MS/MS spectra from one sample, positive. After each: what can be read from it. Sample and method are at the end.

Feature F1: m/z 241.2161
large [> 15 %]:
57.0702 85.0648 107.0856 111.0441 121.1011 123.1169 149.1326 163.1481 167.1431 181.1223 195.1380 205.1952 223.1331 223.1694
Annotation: C15H29O2+; most likely C15H28O2 as [M+H]+. No structure assigned. tR 19.2 min.
Fragment ions: 57.0702: C4H9+ (loss of C11H20O2); 85.0648: C5H9O+ (loss of C10H20O); 107.0856: C8H11+ (loss of C7H18O2); 121.1011: C9H13+ (loss of C6H16O2); 123.1169: C9H15+ (loss of C6H14O2); 163.1481: C12H19+ (loss of C3H10O2); 167.1431: C11H19O+ (loss of C4H10O); 205.1952: C15H25+ (loss of 2 H2O)

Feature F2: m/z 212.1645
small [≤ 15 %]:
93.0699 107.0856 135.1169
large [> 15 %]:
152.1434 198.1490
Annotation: The ion is C12H22NO2+. tR 19.2 min.
Fragment ions: 93.0699: C7H9+ (loss of C5H13NO2); 107.0856: C8H11+ (loss of C4H11NO2); 135.1169: C10H15+ (loss of C2H7NO2); 152.1434: C10H18N+ (loss of C2H4O2); 198.1490: C11H20NO2+ (loss of CH2)

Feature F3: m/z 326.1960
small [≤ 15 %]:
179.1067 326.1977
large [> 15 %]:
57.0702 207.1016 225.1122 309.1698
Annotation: C17H28NO5+; most likely C17H24O5 as [M+NH4]+. No structure assigned. tR 19.2 min.
Fragment ions: 57.0702: C4H9+; 179.1067: C11H15O2+ (loss of C6H13NO3); 207.1016: C12H15O3+ (loss of C5H13NO2); 225.1122: C12H17O4+ (loss of C5H11NO); 309.1698: C17H25O5+ (loss of NH3); 326.1977: C17H28NO5+ precursor

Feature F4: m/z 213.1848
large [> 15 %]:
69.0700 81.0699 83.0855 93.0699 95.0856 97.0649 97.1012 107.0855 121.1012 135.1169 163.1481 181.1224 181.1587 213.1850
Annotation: The ion is C13H25O2+. tR 19.3 min.
Fragment ions: 69.0700: C5H9+ (loss of C8H16O2); 81.0699: C6H9+ (loss of C7H16O2); 83.0855: C6H11+ (loss of C7H14O2); 93.0699: C7H9+ (loss of C6H16O2); 95.0856: C7H11+ (loss of C6H14O2); 97.0649: C6H9O+ (loss of C7H16O); 97.1012: C7H13+ (loss of C6H12O2); 107.0855: C8H11+ (loss of C5H14O2); 135.1169: C10H15+ (loss of C3H10O2); 163.1481: C12H19+ (loss of CH6O2); 181.1587: C12H21O+ (loss of CH4O); 213.1850: C13H25O2+ precursor

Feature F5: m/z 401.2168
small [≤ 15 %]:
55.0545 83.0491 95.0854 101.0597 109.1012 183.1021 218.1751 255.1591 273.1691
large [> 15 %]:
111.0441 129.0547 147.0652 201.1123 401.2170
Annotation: The ion is C20H33O8+. Class: Carboxylic acids and derivatives. tR 19.3 min.
Fragment ions: 55.0545: C4H7+; 83.0491: C5H7O+; 95.0854: C7H11+; 101.0597: C5H9O2+; 109.1012: C8H13+; 111.0441: C6H7O2+; 129.0547: C6H9O3+; 147.0652: C6H11O4+; 183.1021: C10H15O3+; 201.1123: C10H17O4+; 255.1591: C14H23O4+ (loss of C6H10O4); 273.1691: C14H25O5+ (loss of C6H8O3); 401.2170: C20H33O8+ precursor

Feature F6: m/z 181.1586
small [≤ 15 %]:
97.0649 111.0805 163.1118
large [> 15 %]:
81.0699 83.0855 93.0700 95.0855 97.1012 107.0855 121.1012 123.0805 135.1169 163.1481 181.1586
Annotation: The ion is C12H21O+. tR 19.3 min.
Fragment ions: 81.0699: C6H9+ (loss of C6H12O); 83.0855: C6H11+ (loss of C6H10O); 93.0700: C7H9+ (loss of C5H12O); 95.0855: C7H11+ (loss of C5H10O); 97.0649: C6H9O+ (loss of C6H12); 97.1012: C7H13+ (loss of C5H8O); 107.0855: C8H11+ (loss of C4H10O); 111.0805: C7H11O+ (loss of C5H10); 121.1012: C9H13+ (loss of C3H8O); 123.0805: C8H11O+ (loss of C4H10); 135.1169: C10H15+ (loss of C2H6O); 163.1481: C12H19+ (loss of H2O); 181.1586: C12H21O+ precursor

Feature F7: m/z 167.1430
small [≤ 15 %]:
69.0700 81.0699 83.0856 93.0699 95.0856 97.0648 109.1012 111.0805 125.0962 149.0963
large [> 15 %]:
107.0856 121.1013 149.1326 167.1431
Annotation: The ion is C11H19O+. tR 19.3 min.
Fragment ions: 69.0700: C5H9+ (loss of C6H10O); 81.0699: C6H9+ (loss of C5H10O); 83.0856: C6H11+ (loss of C5H8O); 93.0699: C7H9+ (loss of C4H10O); 95.0856: C7H11+ (loss of C4H8O); 97.0648: C6H9O+ (loss of C5H10); 107.0856: C8H11+ (loss of C3H8O); 109.1012: C8H13+ (loss of C3H6O); 111.0805: C7H11O+ (loss of C4H8); 121.1013: C9H13+ (loss of C2H6O); 125.0962: C8H13O+ (loss of C3H6); 149.1326: C11H17+ (loss of H2O); 167.1431: C11H19O+ precursor

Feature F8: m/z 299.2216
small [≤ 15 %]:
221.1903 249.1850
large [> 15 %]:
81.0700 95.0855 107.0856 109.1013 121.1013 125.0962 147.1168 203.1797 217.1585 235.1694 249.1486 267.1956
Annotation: The ion is C17H31O4+. tR 19.3 min.
Fragment ions: 81.0700: C6H9+; 95.0855: C7H11+; 107.0856: C8H11+ (loss of C9H20O4); 109.1013: C8H13+ (loss of C9H18O4); 121.1013: C9H13+ (loss of C8H18O4); 125.0962: C8H13O+ (loss of C9H18O3); 147.1168: C11H15+ (loss of C6H16O4); 203.1797: C15H23+ (loss of C2H8O4); 217.1585: C15H21O+ (loss of C2H10O3); 221.1903: C15H25O+ (loss of C2H6O3); 235.1694: C15H23O2+ (loss of C2H8O2); 249.1850: C16H25O2+ (loss of CH6O2); 267.1956: C16H27O3+ (loss of CH4O)

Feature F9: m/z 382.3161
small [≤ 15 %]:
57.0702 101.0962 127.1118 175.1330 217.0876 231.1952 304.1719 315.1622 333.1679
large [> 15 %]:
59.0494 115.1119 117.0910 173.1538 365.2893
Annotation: C19H44NO6+; most likely C19H40O6 as [M+NH4]+. No structure assigned. Class: Organooxygen compounds. tR 19.3 min.
Fragment ions: 57.0702: C4H9+; 59.0494: C3H7O+; 101.0962: C6H13O+; 115.1119: C7H15O+; 117.0910: C6H13O2+; 127.1118: C8H15O+; 173.1538: C10H21O2+; 175.1330: C9H19O3+; 365.2893: C19H41O6+ (loss of NH3)
Chance of each structure for C19H40O6 [M+NH4]+: 5,8,11,14-tetramethyl-4,7,10,13,16-pentaoxaicosan-2-ol, CCCCOCC(C)OCC(C)OCC(C)OCC(C)OCC(C)O, p=0.21; CCCCOC(C)COC(C)COC(C)COC(C)COC(C)CO, p=0.10; CC(C)COC(C)COC(C)COC(C)COC(C)COC(C)CO, p=0.06; not listed, p=0.63

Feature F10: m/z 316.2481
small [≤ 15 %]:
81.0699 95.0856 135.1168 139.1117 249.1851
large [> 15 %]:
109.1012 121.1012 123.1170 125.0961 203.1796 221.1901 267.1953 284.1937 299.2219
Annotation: The ion is C17H34NO4+. tR 19.3 min.
Fragment ions: 81.0699: C6H9+; 95.0856: C7H11+; 109.1012: C8H13+; 121.1012: C9H13+ (loss of C8H21NO4); 123.1170: C9H15+ (loss of C8H19NO4); 125.0961: C8H13O+ (loss of C9H21NO3); 135.1168: C10H15+ (loss of C7H19NO4); 139.1117: C9H15O+ (loss of C8H19NO3); 203.1796: C15H23+ (loss of C2H11NO4); 221.1901: C15H25O+ (loss of C2H9NO3); 249.1851: C16H25O2+ (loss of CH9NO2); 267.1953: C16H27O3+ (loss of CH7NO); 299.2219: C17H31O4+ (loss of NH3)

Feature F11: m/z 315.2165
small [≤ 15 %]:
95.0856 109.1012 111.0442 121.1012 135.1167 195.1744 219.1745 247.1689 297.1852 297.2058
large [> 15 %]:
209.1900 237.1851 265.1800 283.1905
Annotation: C17H31O5+; most likely C17H30O5 as [M+H]+. No structure assigned. tR 19.4 min.
Fragment ions: 95.0856: C7H11+; 109.1012: C8H13+; 111.0442: C6H7O2+; 121.1012: C9H13+ (loss of C8H18O5); 135.1167: C10H15+ (loss of C7H16O5); 195.1744: C13H23O+ (loss of C4H8O4); 209.1900: C14H25O+ (loss of C3H6O4); 219.1745: C15H23O+ (loss of C2H8O4); 237.1851: C15H25O2+ (loss of C2H6O3); 247.1689: C16H23O2+ (loss of CH8O3); 265.1800: C16H25O3+ (loss of CH6O2); 283.1905: C16H27O4+ (loss of CH4O); 297.2058: C17H29O4+ (loss of H2O)

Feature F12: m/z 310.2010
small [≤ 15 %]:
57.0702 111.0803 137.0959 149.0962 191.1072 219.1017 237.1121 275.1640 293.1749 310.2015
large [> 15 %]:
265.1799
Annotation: The ion is C17H28NO4+. tR 19.4 min.
Fragment ions: 57.0702: C4H9+; 111.0803: C7H11O+ (loss of C10H17NO3); 137.0959: C9H13O+ (loss of C8H15NO3); 149.0962: C10H13O+ (loss of C7H15NO3); 191.1072: C12H15O2+ (loss of C5H13NO2); 237.1121: C13H17O4+ (loss of C4H11N); 265.1799: C16H25O3+ (loss of CH3NO); 275.1640: C17H23O3+ (loss of H2O + NH3); 293.1749: C17H25O4+ (loss of NH3); 310.2015: C17H28NO4+ precursor

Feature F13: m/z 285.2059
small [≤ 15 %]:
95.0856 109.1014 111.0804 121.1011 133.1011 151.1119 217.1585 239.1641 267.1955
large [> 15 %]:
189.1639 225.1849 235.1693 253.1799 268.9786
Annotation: C16H29O4+; most likely C16H28O4 as [M+H]+. No structure assigned. tR 19.4 min.
Fragment ions: 95.0856: C7H11+ (loss of C9H18O4); 109.1014: C8H13+ (loss of C8H16O4); 111.0804: C7H11O+ (loss of C9H18O3); 121.1011: C9H13+ (loss of C7H16O4); 133.1011: C10H13+ (loss of C6H16O4); 151.1119: C10H15O+ (loss of C6H14O3); 189.1639: C14H21+ (loss of C2H8O4); 217.1585: C15H21O+ (loss of CH8O3); 225.1849: C14H25O2+ (loss of C2H4O2); 235.1693: C15H23O2+ (loss of CH6O2); 239.1641: C14H23O3+ (loss of C2H6O); 253.1799: C15H25O3+ (loss of CH4O); 267.1955: C16H27O3+ (loss of H2O)

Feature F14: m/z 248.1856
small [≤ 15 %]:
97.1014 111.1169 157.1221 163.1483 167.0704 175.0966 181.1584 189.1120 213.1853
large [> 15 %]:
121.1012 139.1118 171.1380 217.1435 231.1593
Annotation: C12H26NO4+; most likely C12H22O4 as [M+NH4]+. No structure assigned. tR 19.4 min.
Fragment ions: 97.1014: C7H13+ (loss of C5H13NO4); 111.1169: C8H15+ (loss of C4H11NO4); 121.1012: C9H13+ (loss of C3H13NO4); 139.1118: C9H15O+ (loss of C3H11NO3); 157.1221: C9H17O2+ (loss of C3H9NO2); 171.1380: C10H19O2+ (loss of C2H7NO2); 175.0966: C8H15O4+ (loss of C4H11N); 189.1120: C9H17O4+ (loss of C3H9N); 217.1435: C11H21O4+ (loss of CH5N); 231.1593: C12H23O4+ (loss of NH3)

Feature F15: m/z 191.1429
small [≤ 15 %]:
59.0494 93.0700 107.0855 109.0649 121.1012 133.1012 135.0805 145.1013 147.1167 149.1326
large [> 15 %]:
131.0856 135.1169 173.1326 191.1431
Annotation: The ion is C13H19O+. tR 19.4 min.
Fragment ions: 59.0494: C3H7O+ (loss of C10H12); 93.0700: C7H9+ (loss of C6H10O); 107.0855: C8H11+ (loss of C5H8O); 109.0649: C7H9O+ (loss of C6H10); 121.1012: C9H13+ (loss of C4H6O); 131.0856: C10H11+ (loss of C3H8O); 133.1012: C10H13+ (loss of C3H6O); 135.0805: C9H11O+ (loss of C4H8); 135.1169: C10H15+ (loss of C3H4O); 145.1013: C11H13+ (loss of C2H6O); 147.1167: C11H15+ (loss of C2H4O); 149.1326: C11H17+ (loss of C2H2O); 173.1326: C13H17+ (loss of H2O); 191.1431: C13H19O+ precursor

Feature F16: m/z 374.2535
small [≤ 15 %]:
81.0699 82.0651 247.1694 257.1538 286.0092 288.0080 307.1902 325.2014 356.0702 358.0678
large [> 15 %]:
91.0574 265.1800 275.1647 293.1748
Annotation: C19H36NO6+; most likely C19H32O6 as [M+NH4]+. No structure assigned. tR 19.4 min.
Fragment ions: 81.0699: C6H9+; 247.1694: C16H23O2+ (loss of C3H13NO4); 257.1538: C17H21O2+ (loss of C2H15NO4); 265.1800: C16H25O3+ (loss of C3H11NO3); 275.1647: C17H23O3+ (loss of C2H13NO3); 293.1748: C17H25O4+ (loss of C2H11NO2); 307.1902: C18H27O4+ (loss of CH9NO2); 325.2014: C18H29O5+ (loss of CH7NO)

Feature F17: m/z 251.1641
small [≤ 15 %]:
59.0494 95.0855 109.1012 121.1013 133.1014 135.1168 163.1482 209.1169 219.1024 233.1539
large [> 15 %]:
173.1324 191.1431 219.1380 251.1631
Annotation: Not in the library, but it fragments like Methyl jasmonate (CCC=CCC1C(=O)CCC1CC(=O)OC) offset by +26.0157 = +C2H2. 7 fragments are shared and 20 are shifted. So [M+H]+ of C15H22O3. The formula is firmer than the structure. tR 19.4 min.
Fragment ions: 95.0855: C7H11+ (loss of C8H12O3); 109.1012: C8H13+ (loss of C7H10O3); 121.1013: C9H13+ (loss of C6H10O3); 133.1014: C10H13+ (loss of C5H10O3); 135.1168: C10H15+ (loss of C5H8O3); 173.1324: C13H17+ (loss of C2H6O3); 191.1431: C13H19O+ (loss of C2H4O2); 219.1380: C14H19O2+ (loss of CH4O); 233.1539: C15H21O2+ (loss of H2O); 251.1631: C15H23O3+ precursor

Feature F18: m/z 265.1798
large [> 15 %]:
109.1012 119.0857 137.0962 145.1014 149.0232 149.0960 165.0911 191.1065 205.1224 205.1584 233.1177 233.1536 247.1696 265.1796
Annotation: The ion is C16H25O3+. tR 19.4 min.
Fragment ions: 109.1012: C8H13+ (loss of C8H12O3); 119.0857: C9H11+ (loss of C7H14O3); 137.0962: C9H13O+ (loss of C7H12O2); 145.1014: C11H13+ (loss of C5H12O3); 149.0960: C10H13O+ (loss of C6H12O2); 165.0911: C10H13O2+ (loss of C6H12O); 191.1065: C12H15O2+ (loss of C4H10O); 205.1224: C13H17O2+ (loss of C3H8O); 205.1584: C14H21O+ (loss of C2H4O2); 233.1536: C15H21O2+ (loss of CH4O); 247.1696: C16H23O2+ (loss of H2O); 265.1796: C16H25O3+ precursor

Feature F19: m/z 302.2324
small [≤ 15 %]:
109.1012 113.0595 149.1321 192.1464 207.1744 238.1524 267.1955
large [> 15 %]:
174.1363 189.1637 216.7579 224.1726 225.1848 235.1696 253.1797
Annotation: C16H32NO4+; most likely C16H28O4 as [M+NH4]+. No structure assigned. tR 19.5 min.
Fragment ions: 109.1012: C8H13+ (loss of C8H19NO4); 113.0595: C6H9O2+ (loss of C10H23NO2); 149.1321: C11H17+ (loss of C5H15NO4); 189.1637: C14H21+ (loss of C2H11NO4); 207.1744: C14H23O+ (loss of C2H9NO3); 225.1848: C14H25O2+ (loss of C2H7NO2); 235.1696: C15H23O2+ (loss of CH9NO2); 253.1797: C15H25O3+ (loss of CH7NO); 267.1955: C16H27O3+ (loss of H2O + NH3)

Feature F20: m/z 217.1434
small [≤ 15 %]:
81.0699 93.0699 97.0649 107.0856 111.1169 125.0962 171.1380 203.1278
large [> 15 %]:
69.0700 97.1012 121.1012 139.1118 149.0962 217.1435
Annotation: Level 2: 10-Methoxy-10-oxodecanoic acid | C11H20O4 | [M+H]+ | COC(=O)CCCCCCCCC(=O)O Shorthand FA 10:1;O2 methyl ester. (Organic acids and derivatives / Hydroxy acids and derivatives). tR 19.5 min.
Fragment ions: 69.0700: C5H9+ (loss of C6H12O4); 81.0699: C6H9+ (loss of C5H12O4); 93.0699: C7H9+ (loss of C4H12O4); 97.0649: C6H9O+ (loss of C5H12O3); 97.1012: C7H13+ (loss of C4H8O4); 107.0856: C8H11+ (loss of C3H10O4); 111.1169: C8H15+ (loss of C3H6O4); 121.1012: C9H13+ (loss of C2H8O4); 139.1118: C9H15O+ (loss of C2H6O3); 149.0962: C10H13O+ (loss of CH8O3); 171.1380: C10H19O2+ (loss of CH2O2); 203.1278: C10H19O4+ (loss of CH2); 217.1435: C11H21O4+ precursor

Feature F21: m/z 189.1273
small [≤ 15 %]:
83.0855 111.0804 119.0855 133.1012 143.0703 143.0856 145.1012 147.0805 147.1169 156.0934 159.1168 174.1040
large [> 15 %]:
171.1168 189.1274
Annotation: The ion is C13H17O+. tR 19.5 min.
Fragment ions: 83.0855: C6H11+ (loss of C7H6O); 111.0804: C7H11O+ (loss of C6H6); 119.0855: C9H11+ (loss of C4H6O); 133.1012: C10H13+ (loss of C3H4O); 143.0856: C11H11+ (loss of C2H6O); 145.1012: C11H13+ (loss of C2H4O); 147.0805: C10H11O+ (loss of C3H6); 147.1169: C11H15+ (loss of C2H2O); 156.0934: C12H12+•; 159.1168: C12H15+ (loss of CH2O); 171.1168: C13H15+ (loss of H2O); 189.1274: C13H17O+ precursor

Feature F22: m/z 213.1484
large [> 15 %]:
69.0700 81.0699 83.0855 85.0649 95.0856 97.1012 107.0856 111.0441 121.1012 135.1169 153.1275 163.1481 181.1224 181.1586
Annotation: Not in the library, but it fragments like 5-Dodecanolide (CCCCCCCC1CCCC(=O)O1) offset by +13.9793 = +O -H2. (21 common, 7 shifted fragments) Likely C12H20O3, observed as [M+H]+. The formula is firmer than the structure. tR 19.5 min.
Fragment ions: 69.0700: C5H9+ (loss of C7H12O3); 81.0699: C6H9+ (loss of C6H12O3); 83.0855: C6H11+ (loss of C6H10O3); 85.0649: C5H9O+ (loss of C7H12O2); 95.0856: C7H11+ (loss of C5H10O3); 97.1012: C7H13+ (loss of C5H8O3); 107.0856: C8H11+ (loss of C4H10O3); 111.0441: C6H7O2+ (loss of C6H14O); 121.1012: C9H13+ (loss of C3H8O3); 135.1169: C10H15+ (loss of C2H6O3); 153.1275: C10H17O+ (loss of C2H4O2); 181.1224: C11H17O2+ (loss of CH4O)

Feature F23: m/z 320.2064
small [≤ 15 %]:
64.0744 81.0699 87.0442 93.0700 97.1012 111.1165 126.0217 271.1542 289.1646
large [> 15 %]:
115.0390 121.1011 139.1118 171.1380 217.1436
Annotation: C15H30NO6+; most likely C15H26O6 as [M+NH4]+. No structure assigned. tR 19.5 min.
Fragment ions: 81.0699: C6H9+; 87.0442: C4H7O2+; 93.0700: C7H9+; 97.1012: C7H13+; 111.1165: C8H15+; 115.0390: C5H7O3+; 121.1011: C9H13+ (loss of C6H17NO6); 139.1118: C9H15O+ (loss of C6H15NO5); 171.1380: C10H19O2+ (loss of C5H11NO4); 217.1436: C11H21O4+ (loss of C4H9NO2); 271.1542: C14H23O5+ (loss of CH7NO); 289.1646: C14H25O6+ (loss of CH5N)

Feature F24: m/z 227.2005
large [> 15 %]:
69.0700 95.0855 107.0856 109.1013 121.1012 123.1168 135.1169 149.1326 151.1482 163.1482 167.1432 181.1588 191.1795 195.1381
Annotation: C14H27O2+; most likely C14H26O2 as [M+H]+. No structure assigned. tR 19.6 min.
Fragment ions: 69.0700: C5H9+ (loss of C9H18O2); 95.0855: C7H11+ (loss of C7H16O2); 107.0856: C8H11+ (loss of C6H16O2); 109.1013: C8H13+ (loss of C6H14O2); 121.1012: C9H13+ (loss of C5H14O2); 123.1168: C9H15+ (loss of C5H12O2); 149.1326: C11H17+ (loss of C3H10O2); 151.1482: C11H19+ (loss of C3H8O2); 163.1482: C12H19+ (loss of C2H8O2); 167.1432: C11H19O+ (loss of C3H8O); 181.1588: C12H21O+ (loss of C2H6O); 191.1795: C14H23+ (loss of 2 H2O)

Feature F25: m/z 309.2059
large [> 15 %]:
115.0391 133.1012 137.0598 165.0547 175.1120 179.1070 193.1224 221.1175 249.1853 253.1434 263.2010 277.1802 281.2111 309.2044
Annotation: The ion is C18H29O4+. tR 19.6 min.
Fragment ions: 115.0391: C5H7O3+ (loss of C13H22O); 133.1012: C10H13+ (loss of C8H16O4); 137.0598: C8H9O2+ (loss of C10H20O2); 165.0547: C9H9O3+ (loss of C9H20O); 175.1120: C12H15O+ (loss of C6H14O3); 179.1070: C11H15O2+ (loss of C7H14O2); 193.1224: C12H17O2+ (loss of C6H12O2); 221.1175: C13H17O3+ (loss of C5H12O); 249.1853: C16H25O2+ (loss of C2H4O2); 253.1434: C14H21O4+ (loss of C4H8); 263.2010: C17H27O2+ (loss of CH2O2); 277.1802: C17H25O3+ (loss of CH4O); 281.2111: C17H29O3+ (loss of CO); 309.2044: C18H29O4+ precursor

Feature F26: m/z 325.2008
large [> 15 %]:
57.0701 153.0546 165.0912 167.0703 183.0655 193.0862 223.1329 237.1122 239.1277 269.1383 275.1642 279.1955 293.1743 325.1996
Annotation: The ion is C18H29O5+. tR 19.6 min.
Fragment ions: 57.0701: C4H9+; 153.0546: C8H9O3+ (loss of C10H20O2); 165.0912: C10H13O2+ (loss of C8H16O3); 167.0703: C9H11O3+ (loss of C9H18O2); 183.0655: C9H11O4+ (loss of C9H18O); 193.0862: C11H13O3+ (loss of C7H16O2); 223.1329: C13H19O3+ (loss of C5H10O2); 237.1122: C13H17O4+ (loss of C5H12O); 239.1277: C13H19O4+ (loss of C5H10O); 269.1383: C14H21O5+ (loss of C4H8); 275.1642: C17H23O3+ (loss of CH6O2); 279.1955: C17H27O3+ (loss of CH2O2); 293.1743: C17H25O4+ (loss of CH4O); 325.1996: C18H29O5+ precursor

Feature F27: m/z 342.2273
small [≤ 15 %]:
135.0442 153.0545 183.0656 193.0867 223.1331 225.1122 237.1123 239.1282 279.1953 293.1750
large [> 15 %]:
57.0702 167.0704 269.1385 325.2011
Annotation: C18H32NO5+; most likely C18H28O5 as [M+NH4]+. No structure assigned. tR 19.6 min.
Fragment ions: 57.0702: C4H9+; 135.0442: C8H7O2+; 153.0545: C8H9O3+ (loss of C10H23NO2); 167.0704: C9H11O3+ (loss of C9H21NO2); 183.0656: C9H11O4+ (loss of C9H21NO); 223.1331: C13H19O3+ (loss of C5H13NO2); 225.1122: C12H17O4+ (loss of C6H15NO); 239.1282: C13H19O4+ (loss of C5H13NO); 269.1385: C14H21O5+ (loss of C4H11N); 279.1953: C17H27O3+ (loss of CH5NO2); 293.1750: C17H25O4+ (loss of CH7NO); 325.2011: C18H29O5+ (loss of NH3)

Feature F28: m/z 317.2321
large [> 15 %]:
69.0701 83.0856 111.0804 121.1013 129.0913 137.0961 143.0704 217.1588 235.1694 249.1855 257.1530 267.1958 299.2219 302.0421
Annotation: C17H33O5+; most likely C17H32O5 as [M+H]+. No structure assigned. tR 19.6 min.
Fragment ions: 69.0701: C5H9+; 83.0856: C6H11+; 111.0804: C7H11O+; 121.1013: C9H13+ (loss of C8H20O5); 129.0913: C7H13O2+ (loss of C10H20O3); 137.0961: C9H13O+ (loss of C8H20O4); 143.0704: C7H11O3+ (loss of C10H22O2); 217.1588: C15H21O+ (loss of C2H12O4); 235.1694: C15H23O2+ (loss of C2H10O3); 249.1855: C16H25O2+ (loss of CH8O3); 267.1958: C16H27O3+ (loss of CH6O2); 299.2219: C17H31O4+ (loss of H2O)

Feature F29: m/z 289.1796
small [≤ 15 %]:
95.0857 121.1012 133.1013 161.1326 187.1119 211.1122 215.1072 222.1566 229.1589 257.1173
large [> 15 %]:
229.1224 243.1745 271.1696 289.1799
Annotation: The ion is C18H25O3+. tR 19.6 min.
Fragment ions: 95.0857: C7H11+ (loss of C11H14O3); 121.1012: C9H13+ (loss of C9H12O3); 133.1013: C10H13+ (loss of C8H12O3); 161.1326: C12H17+ (loss of C6H8O3); 187.1119: C13H15O+ (loss of C5H10O2); 211.1122: C15H15O+ (loss of C3H10O2); 215.1072: C14H15O2+ (loss of C4H10O); 229.1224: C15H17O2+ (loss of C3H8O); 229.1589: C16H21O+ (loss of C2H4O2); 243.1745: C17H23O+ (loss of CH2O2); 271.1696: C18H23O2+ (loss of H2O); 289.1799: C18H25O3+ precursor

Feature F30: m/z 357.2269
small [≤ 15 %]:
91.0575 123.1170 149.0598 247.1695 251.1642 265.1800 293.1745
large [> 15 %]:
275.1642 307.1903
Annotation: C19H33O6+; most likely C19H32O6 as [M+H]+. No structure assigned. tR 19.6 min.
Fragment ions: 123.1170: C9H15+; 149.0598: C9H9O2+; 247.1695: C16H23O2+ (loss of C3H10O4); 251.1642: C15H23O3+ (loss of C4H10O3); 265.1800: C16H25O3+ (loss of C3H8O3); 275.1642: C17H23O3+ (loss of C2H10O3); 293.1745: C17H25O4+ (loss of C2H8O2); 307.1903: C18H27O4+ (loss of CH6O2)

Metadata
Listed for the study as a whole: Synechococcus, environmental samples
Mass spectrometer: Q Exactive HF
Preparation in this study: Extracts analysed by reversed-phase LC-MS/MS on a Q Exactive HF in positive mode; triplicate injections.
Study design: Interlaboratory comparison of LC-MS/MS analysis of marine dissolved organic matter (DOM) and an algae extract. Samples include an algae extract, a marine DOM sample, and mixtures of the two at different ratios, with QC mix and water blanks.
Method: positive mode LC-MS/MS, Q Exactive HF
Project: DOM Interlab-LCMS 2021 - Lab24
MassIVE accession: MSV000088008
